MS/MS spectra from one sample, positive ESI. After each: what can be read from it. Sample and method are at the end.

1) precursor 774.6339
strong (>30%): 184.0720
medium (5-30%): 120.0997 124.9981 [C2H6O4P+] 134.0898 185.0749 270.2422 [C16H32NO2+] 273.2816 605.5437 [C39H73O4+ (C5H16NO3P lost)] 631.5662 [C41H75O4+ (C3H14NO3P lost)] 632.5584 633.5796 [C41H77O4+ (C3H12NO3P lost)] 634.5876 [C37H81NO4P+ (C7H8O3 lost)] 772.6160 774.6433 [precursor]
Result: ether phosphatidylcholine; PC O-36:1; C44H88NO7P; [M+H]+. RT 9.3 min.

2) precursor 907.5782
strong (>30%): 313.2727 [C19H37O3+] 454.2933
medium (5-30%): 142.8323 187.1080 [C8H15N2O3+] 258.1125 [C15H16NO3+] 393.2357 436.2803 455.2990 456.3007 457.3084 476.2661 592.9650 662.8161 790.2616
Result: Composition C42H89N2O14P2+; not identified further. Class: Glycerophospholipids. RT 6.7 min.

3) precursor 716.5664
strong (>30%): 264.2681 [C18H34N+] 518.4958 [C34H64NO2+ (C6H14O7 lost)]
medium (5-30%): 233.0293 [C8H9O8+] 252.2697 [C17H34N+] 253.2681 265.2714 272.2566 [C16H34NO2+] 282.2771 [C18H36NO+] 296.2692 506.4936 [C33H64NO2+] 507.5086 [C34H67O2+] 521.5192 536.5047 [C34H66NO3+ (C6H12O6 lost)] 537.5041 [C38H65O+ (C2H13NO8 lost)]
Result: Likely formula C40H77NO9 ([M+H]+, ion C40H78NO9+). RT 10.6 min.

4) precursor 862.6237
strong (>30%): 264.2704 520.5079 [C34H66NO2+]
medium (5-30%): 111.1160 [C8H15+] 184.0728 265.2816 283.3047 502.5013 503.5052 521.5123 522.5088 788.5429 [C42H78NO12+ (C4H10O lost)] 797.6172 844.6207 845.6188
Result: Likely formula C46H87NO13 ([M+H]+, ion C46H88NO13+). RT 10.4 min.

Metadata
Source given for the study: Homo sapiens
Acquired on: maXis
Preparation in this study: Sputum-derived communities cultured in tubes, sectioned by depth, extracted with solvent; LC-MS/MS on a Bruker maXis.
This injection: material: sputum culture section; treatment: untreated
Dataset: 3D WinCF Tubes
Tags: cystic fibrosis
Repository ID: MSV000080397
